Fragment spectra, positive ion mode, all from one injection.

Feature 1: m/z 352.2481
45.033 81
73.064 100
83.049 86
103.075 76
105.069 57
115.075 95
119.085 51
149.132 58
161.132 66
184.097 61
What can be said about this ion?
The ion is C20H34NO4+. Class: Carboxylic acids and derivatives. Eluted at 8.2 min.
Annotated peaks: 184.097 = C9H14NO3+; 161.132 = C12H17+; 149.132 = C11H17+; 119.085 = C9H11+; 115.075 = C6H11O2+; 105.069 = C8H9+; 103.075 = C5H11O2+; 83.049 = C5H7O+; 73.064 = C4H9O+; 45.033 = C2H5O+

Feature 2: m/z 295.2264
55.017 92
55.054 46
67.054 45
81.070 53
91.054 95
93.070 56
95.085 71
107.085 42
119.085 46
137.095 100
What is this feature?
C18H31O3+; most likely C18H30O3 as [M+H]+. No structure assigned. Eluted at 9.0 min.
Annotated peaks: 137.095 = C9H13O+; 119.085 = C9H11+; 107.085 = C8H11+; 95.085 = C7H11+; 93.070 = C7H9+; 91.054 = C7H7+; 81.070 = C6H9+; 67.054 = C5H7+; 55.054 = C4H7+; 55.017 = C3H3O+

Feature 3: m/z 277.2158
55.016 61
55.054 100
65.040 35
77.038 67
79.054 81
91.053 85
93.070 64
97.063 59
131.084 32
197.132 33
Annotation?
The ion is C18H29O2+. Eluted at 9.0 min.
Annotated peaks: 197.132 = C15H17+; 131.084 = C10H11+; 93.070 = C7H9+; 79.054 = C6H7+; 77.038 = C6H5+; 55.054 = C4H7+

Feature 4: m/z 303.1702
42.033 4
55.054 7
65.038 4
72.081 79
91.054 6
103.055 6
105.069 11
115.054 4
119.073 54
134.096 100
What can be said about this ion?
The ion is C17H23N2O3+. Eluted at 9.7 min.
Annotated peaks: 134.096 = C9H12N+; 119.073 = C8H9N+•; 115.054 = C9H7+; 105.069 = C8H9+; 91.054 = C7H7+; 72.081 = C4H10N+; 65.038 = C5H5+; 55.054 = C4H7+

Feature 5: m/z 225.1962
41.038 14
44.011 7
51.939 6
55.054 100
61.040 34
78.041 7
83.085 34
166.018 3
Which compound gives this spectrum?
[M+H]+ of Dicyclohexylurea (C13H24N2O); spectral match. C1CCCC(NC(=O)NC2CCCCC2)C1. Compound class: Organic carbonic acids and derivatives. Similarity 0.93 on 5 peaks. Eluted at 8.4 min.
Annotated peaks: 83.085 = C6H11+ from *C1CCCCC1; 55.054 = C4H7+; 41.038 = C3H5+

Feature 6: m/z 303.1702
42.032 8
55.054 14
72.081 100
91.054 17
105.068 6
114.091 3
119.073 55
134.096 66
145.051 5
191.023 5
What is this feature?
The ion is C17H23N2O3+. Eluted at 8.2 min.
Annotated peaks: 134.096 = C9H12N+; 119.073 = C8H9N+•; 91.054 = C7H7+; 72.081 = C4H10N+; 55.054 = C4H7+

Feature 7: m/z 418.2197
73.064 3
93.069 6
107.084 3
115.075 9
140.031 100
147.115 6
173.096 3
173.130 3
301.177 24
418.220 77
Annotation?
C21H33NNaO6+; most likely C21H33NO6 as [M+Na]+. No structure assigned. Eluted at 8.1 min.
Annotated peaks: 418.220 = C21H33NNaO6+ (precursor); 301.177 = C17H26NaO3+; 140.031 = C4H7NNaO3+; 115.075 = C6H11O2+

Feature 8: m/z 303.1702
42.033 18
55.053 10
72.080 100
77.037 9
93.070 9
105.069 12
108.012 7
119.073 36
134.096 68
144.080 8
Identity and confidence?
The ion is C17H23N2O3+. Eluted at 8.1 min.
Annotated peaks: 144.080 = C10H10N+; 134.096 = C9H12N+; 119.073 = C8H9N+•; 105.069 = C8H9+; 93.070 = C7H9+; 77.037 = C6H5+; 72.080 = C4H10N+; 42.033 = C2H4N+

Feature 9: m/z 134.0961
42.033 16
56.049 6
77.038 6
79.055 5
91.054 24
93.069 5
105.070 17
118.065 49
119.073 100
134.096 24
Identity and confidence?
The ion is C9H12N+. May be an in-source fragment. Eluted at 9.8 min.
Annotated peaks: 134.096 = C9H12N+ (precursor); 119.073 = C8H9N+•; 118.065 = C8H8N+; 105.070 = C8H9+; 93.069 = C7H9+; 91.054 = C7H7+; 79.055 = C6H7+; 77.038 = C6H5+; 56.049 = C3H6N+; 42.033 = C2H4N+

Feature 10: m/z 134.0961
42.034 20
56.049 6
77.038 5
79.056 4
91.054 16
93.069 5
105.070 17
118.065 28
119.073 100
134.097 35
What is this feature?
The ion is C9H12N+. May be an in-source fragment. Possibly an in-source product of scan 4. Eluted at 9.7 min.
Annotated peaks: 134.097 = C9H12N+ (precursor); 119.073 = C8H9N+•; 118.065 = C8H8N+; 105.070 = C8H9+; 93.069 = C7H9+; 91.054 = C7H7+; 77.038 = C6H5+; 56.049 = C3H6N+; 42.034 = C2H4N+

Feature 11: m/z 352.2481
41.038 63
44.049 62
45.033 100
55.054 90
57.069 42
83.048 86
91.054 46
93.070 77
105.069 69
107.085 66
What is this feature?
The ion is C20H34NO4+. Eluted at 8.2 min.
Annotated peaks: 107.085 = C8H11+; 105.069 = C8H9+; 93.070 = C7H9+; 91.054 = C7H7+; 83.048 = C5H7O+; 57.069 = C4H9+; 55.054 = C4H7+; 45.033 = C2H5O+; 44.049 = C2H6N+; 41.038 = C3H5+

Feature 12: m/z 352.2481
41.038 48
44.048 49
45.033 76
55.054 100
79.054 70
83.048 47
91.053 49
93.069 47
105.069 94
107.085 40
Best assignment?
The ion is C20H34NO4+. Eluted at 8.2 min.
Annotated peaks: 107.085 = C8H11+; 105.069 = C8H9+; 93.069 = C7H9+; 91.053 = C7H7+; 83.048 = C5H7O+; 79.054 = C6H7+; 55.054 = C4H7+; 45.033 = C2H5O+; 44.048 = C2H6N+; 41.038 = C3H5+

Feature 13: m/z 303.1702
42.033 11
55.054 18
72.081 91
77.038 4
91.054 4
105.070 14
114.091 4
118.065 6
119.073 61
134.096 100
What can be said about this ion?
The ion is C17H23N2O3+. Eluted at 9.8 min.
Annotated peaks: 134.096 = C9H12N+; 119.073 = C8H9N+•; 118.065 = C8H8N+; 105.070 = C8H9+; 77.038 = C6H5+; 72.081 = C4H10N+; 55.054 = C4H7+; 42.033 = C2H4N+

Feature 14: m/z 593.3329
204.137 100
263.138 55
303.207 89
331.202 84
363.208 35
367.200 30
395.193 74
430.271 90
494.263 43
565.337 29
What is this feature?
C33H45N4O6+; most likely C33H44N4O6 as [M+H]+. No structure assigned. Class: Carboxylic acids and derivatives. Eluted at 9.6 min.
Annotated peaks: 565.337 = C32H45N4O5+; 494.263 = C28H36N3O5+; 395.193 = C18H27N4O6+; 367.200 = C22H27N2O3+; 331.202 = C19H27N2O3+; 303.207 = C18H27N2O2+; 263.138 = C14H19N2O3+

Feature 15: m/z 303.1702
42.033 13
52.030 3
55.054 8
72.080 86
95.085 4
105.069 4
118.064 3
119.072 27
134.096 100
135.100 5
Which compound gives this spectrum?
The ion is C17H23N2O3+. Eluted at 9.9 min.
Annotated peaks: 134.096 = C9H12N+; 119.072 = C8H9N+•; 105.069 = C8H9+; 72.080 = C4H10N+; 55.054 = C4H7+; 42.033 = C2H4N+

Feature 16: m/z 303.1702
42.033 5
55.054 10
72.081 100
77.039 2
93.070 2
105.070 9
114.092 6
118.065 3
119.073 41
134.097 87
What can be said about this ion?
The ion is C17H23N2O3+. Eluted at 9.7 min.
Annotated peaks: 134.097 = C9H12N+; 119.073 = C8H9N+•; 114.092 = C6H12NO+; 105.070 = C8H9+; 72.081 = C4H10N+; 55.054 = C4H7+; 42.033 = C2H4N+

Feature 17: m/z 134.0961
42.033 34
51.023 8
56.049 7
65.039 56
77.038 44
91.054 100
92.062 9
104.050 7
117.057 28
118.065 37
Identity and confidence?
The ion is C9H12N+. May be an in-source fragment. Possibly an in-source product of scan 16. Eluted at 9.7 min.
Annotated peaks: 118.065 = C8H8N+; 104.050 = C7H6N+; 91.054 = C7H7+; 77.038 = C6H5+; 65.039 = C5H5+; 56.049 = C3H6N+; 51.023 = C4H3+; 42.033 = C2H4N+

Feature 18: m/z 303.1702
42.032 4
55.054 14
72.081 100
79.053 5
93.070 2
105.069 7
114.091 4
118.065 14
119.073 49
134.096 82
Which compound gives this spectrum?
The ion is C17H23N2O3+. Eluted at 9.9 min.
Annotated peaks: 134.096 = C9H12N+; 119.073 = C8H9N+•; 118.065 = C8H8N+; 114.091 = C6H12NO+; 105.069 = C8H9+; 72.081 = C4H10N+; 55.054 = C4H7+

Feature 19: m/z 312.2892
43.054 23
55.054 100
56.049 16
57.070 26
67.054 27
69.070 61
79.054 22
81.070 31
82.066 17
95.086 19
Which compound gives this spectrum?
C19H38NO2+; most likely C19H37NO2 as [M+H]+. No structure assigned. Eluted at 9.6 min.
Annotated peaks: 95.086 = C7H11+; 81.070 = C6H9+; 79.054 = C6H7+; 69.070 = C5H9+; 67.054 = C5H7+; 57.070 = C4H9+; 56.049 = C3H6N+; 55.054 = C4H7+; 43.054 = C3H7+

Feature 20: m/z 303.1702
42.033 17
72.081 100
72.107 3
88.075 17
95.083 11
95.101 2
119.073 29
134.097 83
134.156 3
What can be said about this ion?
The ion is C17H23N2O3+. Eluted at 8.7 min.
Annotated peaks: 119.073 = C8H9N+•; 88.075 = C4H10NO+; 72.081 = C4H10N+; 42.033 = C2H4N+

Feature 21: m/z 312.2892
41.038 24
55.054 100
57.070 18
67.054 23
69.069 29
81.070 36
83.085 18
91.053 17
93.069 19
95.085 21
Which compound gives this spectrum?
C19H38NO2+; most likely C19H37NO2 as [M+H]+. No structure assigned. Eluted at 9.6 min.
Annotated peaks: 95.085 = C7H11+; 93.069 = C7H9+; 83.085 = C6H11+; 81.070 = C6H9+; 69.069 = C5H9+; 67.054 = C5H7+; 57.070 = C4H9+; 55.054 = C4H7+; 41.038 = C3H5+

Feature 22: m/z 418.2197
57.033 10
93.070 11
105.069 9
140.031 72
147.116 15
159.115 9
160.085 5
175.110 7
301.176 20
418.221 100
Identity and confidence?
C21H33NNaO6+; most likely C21H33NO6 as [M+Na]+. No structure assigned. Eluted at 8.1 min.
Annotated peaks: 418.221 = C21H33NNaO6+ (precursor); 301.176 = C17H26NaO3+; 147.116 = C11H15+; 140.031 = C4H7NNaO3+; 105.069 = C8H9+; 93.070 = C7H9+; 57.033 = C3H5O+

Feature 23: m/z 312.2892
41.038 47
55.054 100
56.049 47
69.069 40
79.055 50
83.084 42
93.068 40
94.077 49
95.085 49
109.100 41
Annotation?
C19H38NO2+; most likely C19H37NO2 as [M+H]+. No structure assigned. Eluted at 9.6 min.
Annotated peaks: 109.100 = C8H13+; 95.085 = C7H11+; 79.055 = C6H7+; 69.069 = C5H9+; 56.049 = C3H6N+; 55.054 = C4H7+; 41.038 = C3H5+

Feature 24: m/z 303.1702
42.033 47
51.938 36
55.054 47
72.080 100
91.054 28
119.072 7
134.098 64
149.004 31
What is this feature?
The ion is C17H23N2O3+. Eluted at 9.5 min.
Annotated peaks: 91.054 = C7H7+; 72.080 = C4H10N+; 55.054 = C4H7+; 42.033 = C2H4N+

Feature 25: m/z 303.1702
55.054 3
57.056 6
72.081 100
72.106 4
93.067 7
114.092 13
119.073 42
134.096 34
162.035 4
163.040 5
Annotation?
The ion is C17H23N2O3+. Eluted at 8.3 min.
Annotated peaks: 134.096 = C9H12N+; 119.073 = C8H9N+•; 114.092 = C6H12NO+; 72.081 = C4H10N+

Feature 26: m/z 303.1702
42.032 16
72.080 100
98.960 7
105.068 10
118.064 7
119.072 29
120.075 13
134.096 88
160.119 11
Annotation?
The ion is C17H23N2O3+. Eluted at 8.1 min.
Annotated peaks: 134.096 = C9H12N+; 119.072 = C8H9N+•; 118.064 = C8H8N+; 72.080 = C4H10N+

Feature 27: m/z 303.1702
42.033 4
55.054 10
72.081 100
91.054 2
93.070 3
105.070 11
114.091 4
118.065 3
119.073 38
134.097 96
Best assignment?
The ion is C17H23N2O3+. Eluted at 9.8 min.
Annotated peaks: 134.097 = C9H12N+; 119.073 = C8H9N+•; 114.091 = C6H12NO+; 105.070 = C8H9+; 72.081 = C4H10N+; 55.054 = C4H7+; 42.033 = C2H4N+

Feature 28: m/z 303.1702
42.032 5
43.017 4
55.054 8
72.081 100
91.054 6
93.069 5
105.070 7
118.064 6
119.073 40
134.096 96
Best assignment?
The ion is C17H23N2O3+. Eluted at 9.4 min.
Annotated peaks: 134.096 = C9H12N+; 119.073 = C8H9N+•; 118.064 = C8H8N+; 105.070 = C8H9+; 93.069 = C7H9+; 91.054 = C7H7+; 72.081 = C4H10N+; 55.054 = C4H7+; 43.017 = C2H3O+

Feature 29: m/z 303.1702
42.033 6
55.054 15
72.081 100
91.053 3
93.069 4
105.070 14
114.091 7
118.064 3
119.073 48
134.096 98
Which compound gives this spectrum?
The ion is C17H23N2O3+. Eluted at 9.3 min.
Annotated peaks: 134.096 = C9H12N+; 119.073 = C8H9N+•; 114.091 = C6H12NO+; 105.070 = C8H9+; 93.069 = C7H9+; 72.081 = C4H10N+; 55.054 = C4H7+; 42.033 = C2H4N+

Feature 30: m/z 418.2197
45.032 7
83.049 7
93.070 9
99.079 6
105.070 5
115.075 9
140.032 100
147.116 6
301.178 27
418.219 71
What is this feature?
C21H33NNaO6+; most likely C21H33NO6 as [M+Na]+. No structure assigned. Eluted at 8.1 min.
Annotated peaks: 418.219 = C21H33NNaO6+ (precursor); 147.116 = C11H15+; 140.032 = C4H7NNaO3+; 115.075 = C6H11O2+; 105.070 = C8H9+; 99.079 = C6H11O+; 93.070 = C7H9+; 83.049 = C5H7O+; 45.032 = C2H5O+

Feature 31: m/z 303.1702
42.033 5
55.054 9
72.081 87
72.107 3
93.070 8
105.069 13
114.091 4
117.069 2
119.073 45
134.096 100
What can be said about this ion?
The ion is C17H23N2O3+. Eluted at 9.3 min.
Annotated peaks: 134.096 = C9H12N+; 119.073 = C8H9N+•; 114.091 = C6H12NO+; 105.069 = C8H9+; 93.070 = C7H9+; 72.081 = C4H10N+; 55.054 = C4H7+; 42.033 = C2H4N+

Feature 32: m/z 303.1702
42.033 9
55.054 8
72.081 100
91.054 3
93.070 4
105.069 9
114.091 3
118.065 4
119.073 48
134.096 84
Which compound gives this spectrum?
The ion is C17H23N2O3+. Eluted at 9.4 min.
Annotated peaks: 134.096 = C9H12N+; 119.073 = C8H9N+•; 118.065 = C8H8N+; 105.069 = C8H9+; 93.070 = C7H9+; 72.081 = C4H10N+; 55.054 = C4H7+; 42.033 = C2H4N+

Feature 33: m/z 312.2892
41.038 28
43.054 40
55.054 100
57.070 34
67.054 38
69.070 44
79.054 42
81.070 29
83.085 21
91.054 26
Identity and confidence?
C19H38NO2+; most likely C19H37NO2 as [M+H]+. No structure assigned. Eluted at 9.5 min.
Annotated peaks: 91.054 = C7H7+; 83.085 = C6H11+; 81.070 = C6H9+; 79.054 = C6H7+; 69.070 = C5H9+; 67.054 = C5H7+; 57.070 = C4H9+; 55.054 = C4H7+; 43.054 = C3H7+; 41.038 = C3H5+

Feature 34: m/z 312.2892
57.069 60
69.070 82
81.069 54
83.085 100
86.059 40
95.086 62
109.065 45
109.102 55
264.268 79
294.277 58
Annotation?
C19H38NO2+; most likely C19H37NO2 as [M+H]+. No structure assigned. Eluted at 9.6 min.
Annotated peaks: 294.277 = C19H36NO+; 264.268 = C18H34N+; 109.065 = C7H9O+; 95.086 = C7H11+; 86.059 = C4H8NO+; 83.085 = C6H11+; 81.069 = C6H9+; 69.070 = C5H9+; 57.069 = C4H9+

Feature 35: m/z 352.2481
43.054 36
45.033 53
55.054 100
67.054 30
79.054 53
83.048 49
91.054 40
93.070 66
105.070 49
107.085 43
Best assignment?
The ion is C20H34NO4+. Eluted at 8.2 min.
Annotated peaks: 107.085 = C8H11+; 105.070 = C8H9+; 93.070 = C7H9+; 91.054 = C7H7+; 83.048 = C5H7O+; 79.054 = C6H7+; 67.054 = C5H7+; 55.054 = C4H7+; 45.033 = C2H5O+; 43.054 = C3H7+

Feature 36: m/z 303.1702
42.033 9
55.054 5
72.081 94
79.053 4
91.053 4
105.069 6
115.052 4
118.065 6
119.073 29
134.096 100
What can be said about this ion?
The ion is C17H23N2O3+. Eluted at 9.4 min.
Annotated peaks: 134.096 = C9H12N+; 119.073 = C8H9N+•; 118.065 = C8H8N+; 105.069 = C8H9+; 91.053 = C7H7+; 72.081 = C4H10N+; 55.054 = C4H7+; 42.033 = C2H4N+

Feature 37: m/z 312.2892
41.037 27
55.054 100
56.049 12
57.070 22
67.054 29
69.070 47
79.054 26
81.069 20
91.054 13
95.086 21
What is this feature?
C19H38NO2+; most likely C19H37NO2 as [M+H]+. No structure assigned. Eluted at 9.5 min.
Annotated peaks: 95.086 = C7H11+; 91.054 = C7H7+; 81.069 = C6H9+; 79.054 = C6H7+; 69.070 = C5H9+; 67.054 = C5H7+; 57.070 = C4H9+; 56.049 = C3H6N+; 55.054 = C4H7+

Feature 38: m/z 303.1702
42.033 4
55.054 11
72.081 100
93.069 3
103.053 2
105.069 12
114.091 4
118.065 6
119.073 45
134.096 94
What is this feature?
The ion is C17H23N2O3+. Eluted at 9.4 min.
Annotated peaks: 134.096 = C9H12N+; 119.073 = C8H9N+•; 118.065 = C8H8N+; 114.091 = C6H12NO+; 105.069 = C8H9+; 72.081 = C4H10N+; 55.054 = C4H7+

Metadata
Sample origin: Aspergillus section Flavi
Instrument: Agilent Quadrupole Time-of-Flight LC/MS
Medium: Czapek yeast agar (CYA)
Time: 7 days
Extract: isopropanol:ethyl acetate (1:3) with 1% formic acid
Material: agar culture plugs
Dataset: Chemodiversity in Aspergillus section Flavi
